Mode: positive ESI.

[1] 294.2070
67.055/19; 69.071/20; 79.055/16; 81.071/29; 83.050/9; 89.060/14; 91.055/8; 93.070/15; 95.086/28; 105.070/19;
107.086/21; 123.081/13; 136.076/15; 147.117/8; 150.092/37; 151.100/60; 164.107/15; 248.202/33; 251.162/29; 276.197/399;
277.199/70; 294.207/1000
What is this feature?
Likely formula C17H27NO3 ([M+H]+, ion C17H28NO3+). RT 12.4 min.
Fragment ions: 67.055: C5H7+; 69.071: C5H9+; 79.055: C6H7+; 81.071: C6H9+; 95.086: C7H11+; 105.070: C8H9+; 107.086: C8H11+; 150.092: C9H12NO+; 151.100: C9H13NO+•; 248.202: C16H26NO+ (CH2O2 lost); 276.197: C17H26NO2+ (H2O lost); 294.207: C17H28NO3+ precursor

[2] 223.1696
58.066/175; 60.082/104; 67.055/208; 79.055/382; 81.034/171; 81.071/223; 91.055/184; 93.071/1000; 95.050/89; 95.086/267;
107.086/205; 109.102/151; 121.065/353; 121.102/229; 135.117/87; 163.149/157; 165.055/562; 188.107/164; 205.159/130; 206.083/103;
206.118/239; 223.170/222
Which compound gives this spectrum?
Composition C14H23O2+; not identified further. RT 12.5 min.
Fragment ions: 67.055: C5H7+; 79.055: C6H7+; 81.034: C5H5O+; 81.071: C6H9+; 91.055: C7H7+; 93.071: C7H9+; 95.050: C6H7O+; 95.086: C7H11+; 107.086: C8H11+; 109.102: C8H13+; 121.065: C8H9O+; 121.102: C9H13+; 135.117: C10H15+ (C4H8O2 lost); 163.149: C12H19+ (C2H4O2 lost); 205.159: C14H21O+ (H2O lost); 223.170: C14H23O2+ precursor

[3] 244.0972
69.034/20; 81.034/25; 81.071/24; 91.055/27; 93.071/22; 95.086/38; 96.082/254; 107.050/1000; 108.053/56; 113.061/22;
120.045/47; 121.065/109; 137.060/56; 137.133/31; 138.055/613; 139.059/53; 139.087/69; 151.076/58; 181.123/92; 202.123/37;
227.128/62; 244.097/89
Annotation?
Likely formula C14H13NO3 ([M+H]+, ion C14H14NO3+). RT 12.5 min.
Ranked candidates for C14H13NO3 [M+H]+: (4-hydroxyphenyl)methyl 4-aminobenzoate, Nc1ccc(C(=O)OCc2ccc(O)cc2)cc1, p=0.05; 4-[(2-hydroxyphenyl)methylamino]benzoic acid, O=C(O)c1ccc(NCc2ccccc2O)cc1, p=0.04; 4-[(4-hydroxyphenyl)methylamino]benzoic acid, O=C(O)c1ccc(NCc2ccc(O)cc2)cc1, p=0.04; none of these, p=0.87
Fragment ions: 96.082: C6H10N+; 107.050: C7H7O+; 120.045: C7H6NO+; 121.065: C8H9O+; 137.060: C8H9O2+; 138.055: C7H8NO2+; 151.076: C9H11O2+ (C5H3NO lost); 244.097: C14H14NO3+ precursor

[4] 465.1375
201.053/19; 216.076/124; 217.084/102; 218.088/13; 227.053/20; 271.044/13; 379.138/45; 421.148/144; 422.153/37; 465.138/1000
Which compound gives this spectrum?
Likely formula C20H26O11 ([M+Na]+, ion C20H26NaO11+). RT 12.5 min.
Ranked candidates for C20H26O11 [M+Na]+: CC=Cc1cc(OC)c(OC2OC(COC(=O)CC(=O)O)C(O)C(O)C2O)c(OC)c1 (in silico), p=0.18; none of these, p=0.82
Fragment ions: 201.053: C10H10NaO3+; 216.076: C11H13NaO3+•; 271.044: C9H12NaO8+; 379.138: C17H24NaO8+ (C3H2O3 lost); 421.148: C19H26NaO9+ (CO2 lost); 465.138: C20H26NaO11+ precursor

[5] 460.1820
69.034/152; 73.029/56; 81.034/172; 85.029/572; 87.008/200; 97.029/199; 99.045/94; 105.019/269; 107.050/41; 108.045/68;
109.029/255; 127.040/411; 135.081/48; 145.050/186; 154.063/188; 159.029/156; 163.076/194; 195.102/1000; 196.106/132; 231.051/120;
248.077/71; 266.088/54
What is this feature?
Likely formula C20H26O11 ([M+NH4]+, ion C20H30NO11+). RT 12.5 min.
Ranked candidates for C20H26O11 [M+NH4]+: C=CCc1cc(OC)c(OC2OC(COC(=O)CC(=O)O)C(O)C(O)C2O)c(OC)c1 (in silico), p=0.11; none of these, p=0.89
Fragment ions: 69.034: C4H5O+; 73.029: C3H5O2+; 81.034: C5H5O+; 85.029: C4H5O2+; 87.008: C3H3O3+; 97.029: C5H5O2+; 99.045: C5H7O2+; 105.019: C3H5O4+; 107.050: C7H7O+; 109.029: C6H5O2+; 127.040: C6H7O3+; 135.081: C9H11O+; 145.050: C6H9O4+; 154.063: C8H10O3+•; 159.029: C6H7O5+; 163.076: C10H11O2+; 195.102: C11H15O3+; 231.051: C9H11O7+; 248.077: C9H14NO7+; 266.088: C9H16NO8+

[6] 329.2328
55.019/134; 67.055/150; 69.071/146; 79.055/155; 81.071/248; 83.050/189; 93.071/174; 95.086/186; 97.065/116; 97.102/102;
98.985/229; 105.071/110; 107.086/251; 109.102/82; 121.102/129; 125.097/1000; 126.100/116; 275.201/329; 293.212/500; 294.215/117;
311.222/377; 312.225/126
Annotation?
Composition C18H33O5+; not identified further. RT 12.5 min.
Fragment ions: 55.019: C3H3O+; 67.055: C5H7+; 69.071: C5H9+; 79.055: C6H7+; 81.071: C6H9+; 83.050: C5H7O+; 93.071: C7H9+; 95.086: C7H11+; 97.065: C6H9O+; 97.102: C7H13+; 105.071: C8H9+; 107.086: C8H11+; 109.102: C8H13+; 121.102: C9H13+; 125.097: C8H13O+; 275.201: C18H27O2+ (3 H2O lost); 293.212: C18H29O3+ (2 H2O lost); 311.222: C18H31O4+ (H2O lost)

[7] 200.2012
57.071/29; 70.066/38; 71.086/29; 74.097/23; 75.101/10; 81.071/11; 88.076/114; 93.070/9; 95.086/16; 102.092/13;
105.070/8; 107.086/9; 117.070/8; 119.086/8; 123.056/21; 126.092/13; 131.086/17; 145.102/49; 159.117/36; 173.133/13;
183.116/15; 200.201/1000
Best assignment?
Likely formula C12H25NO ([M+H]+, ion C12H26NO+). RT 12.5 min.
Ranked candidates for C12H25NO [M+H]+: 4-octylmorpholine, CCCCCCCCN1CCOCC1, p=0.20; none of these, p=0.80
Fragment ions: 57.071: C4H9+; 70.066: C4H8N+; 71.086: C5H11+; 74.097: C4H12N+; 81.071: C6H9+; 88.076: C4H10NO+; 93.070: C7H9+; 95.086: C7H11+; 102.092: C5H12NO+ (C7H14 lost); 107.086: C8H11+ (C4H15NO lost); 200.201: C12H26NO+ precursor

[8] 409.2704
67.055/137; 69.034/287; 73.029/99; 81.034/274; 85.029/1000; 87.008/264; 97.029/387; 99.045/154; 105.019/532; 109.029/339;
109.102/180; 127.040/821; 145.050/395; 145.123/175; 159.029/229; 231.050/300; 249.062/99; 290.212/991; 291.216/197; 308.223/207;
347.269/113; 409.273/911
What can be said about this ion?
Likely formula C22H36N2O5 ([M+H]+, ion C22H37N2O5+). RT 12.5 min.
Fragment ions: 67.055: C5H7+; 69.034: C4H5O+; 73.029: C3H5O2+; 81.034: C5H5O+; 85.029: C4H5O2+; 87.008: C3H3O3+; 97.029: C5H5O2+; 99.045: C5H7O2+; 105.019: C3H5O4+; 109.029: C6H5O2+; 109.102: C8H13+; 127.040: C6H7O3+; 145.050: C6H9O4+; 145.123: C8H17O2+; 159.029: C6H7O5+; 290.212: C18H28NO2+; 308.223: C18H30NO3+; 409.273: C22H37N2O5+ precursor

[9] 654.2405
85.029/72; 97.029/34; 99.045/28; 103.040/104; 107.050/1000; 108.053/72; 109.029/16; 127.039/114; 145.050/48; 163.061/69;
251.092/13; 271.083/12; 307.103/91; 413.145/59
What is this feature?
Likely formula C30H36O15 ([M+NH4]+, ion C30H40NO15+). RT 12.6 min.
Fragment ions: 85.029: C4H5O2+; 103.040: C4H7O3+; 107.050: C7H7O+; 127.039: C6H7O3+; 145.050: C6H9O4+; 163.061: C6H11O5+

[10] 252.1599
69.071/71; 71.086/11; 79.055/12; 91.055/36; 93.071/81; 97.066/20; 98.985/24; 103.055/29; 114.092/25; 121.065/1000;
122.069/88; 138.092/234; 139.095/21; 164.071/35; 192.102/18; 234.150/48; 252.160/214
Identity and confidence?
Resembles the [M+H]+ spectrum of 3-hydroxypentanoyl tyramine (CCC(O)CC(=O)NCCc1ccc(O)cc1, m/z 238.1438); the precursor differs by +CH2. That gives C14H21NO3 ([M+H]+). Probably one more CH2 (methylated form or homolog); the site is not known. Treat the relationship as a lead only. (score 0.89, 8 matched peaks). RT 12.6 min.
Fragment ions: 69.071: C5H9+; 91.055: C7H7+; 93.071: C7H9+; 97.066: C6H9O+; 103.055: C8H7+; 114.092: C6H12NO+; 121.065: C8H9O+; 138.092: C8H12NO+; 164.071: C9H10NO2+ (C5H12O lost); 234.150: C14H20NO2+ (H2O lost); 252.160: C14H22NO3+ precursor

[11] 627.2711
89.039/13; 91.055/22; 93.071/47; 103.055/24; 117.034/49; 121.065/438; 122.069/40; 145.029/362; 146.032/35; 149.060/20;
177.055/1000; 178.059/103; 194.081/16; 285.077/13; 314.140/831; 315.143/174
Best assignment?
Composition C36H39N2O8+; not identified further. Class: Phenols. RT 12.6 min.
Fragment ions: 93.071: C7H9+; 117.034: C8H5O+; 121.065: C8H9O+; 145.029: C9H5O2+; 177.055: C10H9O3+; 314.140: C18H20NO4+

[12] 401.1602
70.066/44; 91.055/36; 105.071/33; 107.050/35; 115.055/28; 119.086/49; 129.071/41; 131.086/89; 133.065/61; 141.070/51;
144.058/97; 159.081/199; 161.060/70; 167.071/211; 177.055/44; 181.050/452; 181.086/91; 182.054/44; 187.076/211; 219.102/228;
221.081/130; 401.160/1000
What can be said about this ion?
Likely formula C22H24O7 ([M+H]+, ion C22H25O7+). RT 12.6 min.
Fragment ions: 91.055: C7H7+; 105.071: C8H9+; 107.050: C7H7O+; 115.055: C9H7+; 119.086: C9H11+; 129.071: C10H9+; 131.086: C10H11+; 133.065: C9H9O+; 141.070: C11H9+; 144.058: C10H8O+•; 159.081: C11H11O+; 161.060: C10H9O2+; 167.071: C9H11O3+; 177.055: C10H9O3+; 181.050: C9H9O4+; 187.076: C12H11O2+; 219.102: C13H15O3+; 221.081: C12H13O4+; 401.160: C22H25O7+ precursor

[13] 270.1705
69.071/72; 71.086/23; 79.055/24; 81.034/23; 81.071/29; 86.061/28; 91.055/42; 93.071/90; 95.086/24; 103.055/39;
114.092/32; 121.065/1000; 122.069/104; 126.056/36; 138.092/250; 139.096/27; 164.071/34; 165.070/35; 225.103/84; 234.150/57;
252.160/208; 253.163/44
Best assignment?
Likely formula C14H23NO4 ([M+H]+, ion C14H24NO4+). RT 12.6 min.
Fragment ions: 69.071: C5H9+; 91.055: C7H7+; 93.071: C7H9+; 121.065: C8H9O+; 138.092: C8H12NO+; 234.150: C14H20NO2+ (2 H2O lost); 252.160: C14H22NO3+ (H2O lost)

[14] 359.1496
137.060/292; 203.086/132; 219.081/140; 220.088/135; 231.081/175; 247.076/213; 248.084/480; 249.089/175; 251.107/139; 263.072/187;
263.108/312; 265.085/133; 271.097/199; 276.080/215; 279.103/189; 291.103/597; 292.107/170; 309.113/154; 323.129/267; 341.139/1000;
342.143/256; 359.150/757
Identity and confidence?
Likely formula C20H22O6 ([M+H]+, ion C20H23O6+). RT 12.6 min.
Fragment ions: 137.060: C8H9O2+; 231.081: C17H11O+; 247.076: C17H11O2+; 248.084: C17H12O2+•; 251.107: C17H15O2+; 263.072: C17H11O3+ (C3H12O3 lost); 263.108: C18H15O2+ (C2H8O4 lost); 271.097: C16H15O4+ (C4H8O2 lost); 276.080: C18H12O3+•; 279.103: C18H15O3+ (C2H8O3 lost); 291.103: C19H15O3+ (CH8O3 lost); 309.113: C19H17O4+ (CH6O2 lost); 323.129: C20H19O4+ (2 H2O lost); 341.139: C20H21O5+ (H2O lost); 359.150: C20H23O6+ precursor

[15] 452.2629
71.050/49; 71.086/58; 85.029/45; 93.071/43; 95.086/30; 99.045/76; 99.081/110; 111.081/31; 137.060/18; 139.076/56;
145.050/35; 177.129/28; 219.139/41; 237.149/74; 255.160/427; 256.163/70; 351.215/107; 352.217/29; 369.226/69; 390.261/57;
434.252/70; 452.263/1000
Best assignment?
Composition C22H39NNaO7+; not identified further. Another ion of the same compound would help confirm this. RT 12.6 min.
Fragment ions: 71.050: C4H7O+; 71.086: C5H11+; 85.029: C4H5O2+; 93.071: C7H9+; 95.086: C7H11+; 99.045: C5H7O2+; 99.081: C6H11O+; 111.081: C7H11O+; 137.060: C8H9O2+; 139.076: C8H11O2+; 145.050: C6H9O4+; 177.129: C12H17O+; 219.139: C14H19O2+; 237.149: C14H21O3+; 255.160: C14H23O4+; 369.226: C18H34NaO6+ (C4H5NO lost); 452.263: C22H39NNaO7+ precursor

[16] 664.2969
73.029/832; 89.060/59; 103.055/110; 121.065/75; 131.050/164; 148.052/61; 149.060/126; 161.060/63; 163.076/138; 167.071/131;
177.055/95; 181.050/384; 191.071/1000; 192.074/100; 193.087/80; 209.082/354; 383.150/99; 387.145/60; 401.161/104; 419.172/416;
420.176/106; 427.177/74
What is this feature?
Likely formula C33H42O13 ([M+NH4]+, ion C33H46NO13+). RT 12.6 min.
Fragment ions: 73.029: C3H5O2+; 89.060: C4H9O2+; 103.055: C8H7+; 121.065: C8H9O+; 131.050: C9H7O+; 149.060: C9H9O2+; 161.060: C10H9O2+; 163.076: C10H11O2+; 167.071: C9H11O3+; 177.055: C10H9O3+; 181.050: C9H9O4+; 191.071: C11H11O3+; 193.087: C11H13O3+; 209.082: C11H13O4+; 383.150: C22H23O6+; 387.145: C21H23O7+; 401.161: C22H25O7+; 419.172: C22H27O8+; 427.177: C24H27O7+

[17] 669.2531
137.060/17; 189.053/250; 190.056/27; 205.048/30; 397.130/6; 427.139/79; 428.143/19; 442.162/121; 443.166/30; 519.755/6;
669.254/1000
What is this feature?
Likely formula C33H42O13 ([M+Na]+, ion C33H42NaO13+). Class: Furanoid lignans. RT 12.7 min.
Ranked candidates for C33H42O13 [M+Na]+: COc1cc(CC2COC(c3cc(OC)c(OC(CO)C(O)c4cc(OC)c(O)c(OC)c4)c(OC)c3)C2CO)cc(OC)c1O (in silico), p=0.13; none of these, p=0.87
Fragment ions: 137.060: C8H9O2+; 189.053: C9H10NaO3+; 205.048: C9H10NaO4+; 427.139: C21H24NaO8+; 442.162: C22H27NaO8+•; 669.254: C33H42NaO13+ precursor

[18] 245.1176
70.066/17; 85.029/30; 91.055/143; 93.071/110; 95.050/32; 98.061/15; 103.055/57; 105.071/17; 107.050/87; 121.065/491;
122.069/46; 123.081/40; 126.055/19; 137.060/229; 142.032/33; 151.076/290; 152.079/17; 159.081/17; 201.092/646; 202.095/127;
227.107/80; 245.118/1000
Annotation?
Composition C15H17O3+; not identified further. RT 12.7 min.
Fragment ions: 85.029: C4H5O2+; 91.055: C7H7+; 93.071: C7H9+; 95.050: C6H7O+; 103.055: C8H7+; 107.050: C7H7O+; 121.065: C8H9O+; 123.081: C8H11O+; 137.060: C8H9O2+; 151.076: C9H11O2+ (C6H6O lost); 201.092: C13H13O2+ (C2H4O lost); 227.107: C15H15O2+ (H2O lost); 245.118: C15H17O3+ precursor

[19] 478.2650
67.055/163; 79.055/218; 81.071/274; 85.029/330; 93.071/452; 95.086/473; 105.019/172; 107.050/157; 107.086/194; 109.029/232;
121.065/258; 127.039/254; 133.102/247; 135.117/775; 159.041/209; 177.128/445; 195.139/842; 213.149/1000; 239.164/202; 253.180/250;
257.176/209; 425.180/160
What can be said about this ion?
Likely formula C22H36O10 ([M+NH4]+, ion C22H40NO10+). RT 12.7 min.
Fragment ions: 67.055: C5H7+; 79.055: C6H7+; 81.071: C6H9+; 85.029: C4H5O2+; 93.071: C7H9+; 95.086: C7H11+; 105.019: C3H5O4+; 107.050: C7H7O+; 107.086: C8H11+; 109.029: C6H5O2+; 121.065: C8H9O+; 127.039: C6H7O3+; 133.102: C10H13+; 135.117: C10H15+; 177.128: C12H17O+; 195.139: C12H19O2+; 213.149: C12H21O3+; 239.164: C14H23O3+; 253.180: C15H25O3+; 257.176: C14H25O4+

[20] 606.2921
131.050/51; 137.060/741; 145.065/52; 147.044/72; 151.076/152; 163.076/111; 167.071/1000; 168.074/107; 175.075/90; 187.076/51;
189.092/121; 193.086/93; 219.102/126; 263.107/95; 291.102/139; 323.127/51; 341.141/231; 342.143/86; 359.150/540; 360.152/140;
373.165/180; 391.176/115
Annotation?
Likely formula C31H40O11 ([M+NH4]+, ion C31H44NO11+). RT 12.7 min.
Fragment ions: 131.050: C9H7O+; 137.060: C8H9O2+; 145.065: C10H9O+; 147.044: C9H7O2+; 151.076: C9H11O2+; 163.076: C10H11O2+; 167.071: C9H11O3+; 175.075: C11H11O2+; 187.076: C12H11O2+; 189.092: C12H13O2+; 193.086: C11H13O3+; 219.102: C13H15O3+; 263.107: C18H15O2+; 291.102: C19H15O3+; 341.141: C20H21O5+; 359.150: C20H23O6+

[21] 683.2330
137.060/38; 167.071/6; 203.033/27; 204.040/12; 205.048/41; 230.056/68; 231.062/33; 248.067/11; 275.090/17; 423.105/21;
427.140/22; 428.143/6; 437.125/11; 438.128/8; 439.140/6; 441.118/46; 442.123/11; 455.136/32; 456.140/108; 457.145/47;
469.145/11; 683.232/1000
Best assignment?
Likely formula C33H40O14 ([M+Na]+, ion C33H40NaO14+). RT 12.7 min.
Fragment ions: 137.060: C8H9O2+; 167.071: C9H11O3+; 203.033: C9H8NaO4+; 204.040: C9H9NaO4+•; 205.048: C9H10NaO4+; 230.056: C11H11NaO4+•; 248.067: C11H13NaO5+•; 275.090: C13H16NaO5+; 427.140: C21H24NaO8+; 437.125: C24H21O8+; 441.118: C21H22NaO9+; 455.136: C24H23O9+; 456.140: C22H25NaO9+•; 683.232: C33H40NaO14+ precursor

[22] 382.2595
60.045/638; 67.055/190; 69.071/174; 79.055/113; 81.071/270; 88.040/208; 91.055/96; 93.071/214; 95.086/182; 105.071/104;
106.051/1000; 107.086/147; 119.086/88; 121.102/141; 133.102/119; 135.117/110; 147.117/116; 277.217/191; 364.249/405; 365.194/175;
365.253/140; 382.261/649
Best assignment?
Composition C21H36NO5+; not identified further. Class: Carboxylic acids and derivatives. Possibly formed in the source. RT 12.7 min.
Fragment ions: 60.045: C2H6NO+; 67.055: C5H7+; 69.071: C5H9+; 79.055: C6H7+; 81.071: C6H9+; 88.040: C3H6NO2+; 91.055: C7H7+; 93.071: C7H9+; 95.086: C7H11+; 105.071: C8H9+; 106.051: C3H8NO3+; 107.086: C8H11+; 119.086: C9H11+; 121.102: C9H13+; 133.102: C10H13+; 135.117: C10H15+; 147.117: C11H15+; 277.217: C18H29O2+; 364.249: C21H34NO4+ (H2O lost); 382.261: C21H36NO5+ precursor

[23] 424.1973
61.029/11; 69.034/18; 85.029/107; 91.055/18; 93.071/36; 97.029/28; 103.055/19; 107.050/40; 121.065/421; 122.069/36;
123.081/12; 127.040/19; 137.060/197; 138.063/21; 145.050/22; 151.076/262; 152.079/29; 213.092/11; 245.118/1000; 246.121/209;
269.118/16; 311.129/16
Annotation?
Likely formula C21H26O8 ([M+NH4]+, ion C21H30NO8+). RT 12.7 min.
Fragment ions: 85.029: C4H5O2+; 121.065: C8H9O+; 137.060: C8H9O2+; 151.076: C9H11O2+; 245.118: C15H17O3+

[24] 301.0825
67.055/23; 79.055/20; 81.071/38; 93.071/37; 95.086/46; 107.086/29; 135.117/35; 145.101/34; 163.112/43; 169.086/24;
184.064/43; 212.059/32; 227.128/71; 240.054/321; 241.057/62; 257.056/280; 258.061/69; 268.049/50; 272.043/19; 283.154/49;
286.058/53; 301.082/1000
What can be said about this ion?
Likely formula C15H12N2O5 ([M+H]+, ion C15H13N2O5+). RT 12.7 min.
Ranked candidates for C15H12N2O5 [M+H]+: COc1cc2nc3ccc(C(=O)O)cn3c(=O)c2cc1OC, p=0.10; none of these, p=0.90
Fragment ions: 67.055: C5H7+; 79.055: C6H7+; 93.071: C7H9+; 184.064: C11H8N2O+•; 240.054: C13H8N2O3+•; 257.056: C13H9N2O4+ (C2H4O lost); 268.049: C14H8N2O4+•; 301.082: C15H13N2O5+ precursor

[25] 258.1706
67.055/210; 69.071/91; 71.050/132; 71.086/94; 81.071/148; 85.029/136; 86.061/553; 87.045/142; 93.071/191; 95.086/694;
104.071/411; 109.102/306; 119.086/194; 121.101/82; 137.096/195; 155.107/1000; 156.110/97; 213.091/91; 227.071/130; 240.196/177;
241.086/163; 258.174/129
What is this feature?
Likely formula C13H23NO4 ([M+H]+, ion C13H24NO4+). RT 12.7 min.
Fragment ions: 67.055: C5H7+; 69.071: C5H9+; 71.050: C4H7O+; 71.086: C5H11+; 81.071: C6H9+; 85.029: C4H5O2+; 86.061: C4H8NO+; 87.045: C4H7O2+; 93.071: C7H9+; 95.086: C7H11+; 104.071: C4H10NO2+; 109.102: C8H13+; 119.086: C9H11+; 121.101: C9H13+; 137.096: C9H13O+; 155.107: C9H15O2+; 258.174: C13H24NO4+ precursor

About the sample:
Organism or sample type: Cyrtopodium glutiniferum
Mass spectrometer: Q Exactive Plus
Study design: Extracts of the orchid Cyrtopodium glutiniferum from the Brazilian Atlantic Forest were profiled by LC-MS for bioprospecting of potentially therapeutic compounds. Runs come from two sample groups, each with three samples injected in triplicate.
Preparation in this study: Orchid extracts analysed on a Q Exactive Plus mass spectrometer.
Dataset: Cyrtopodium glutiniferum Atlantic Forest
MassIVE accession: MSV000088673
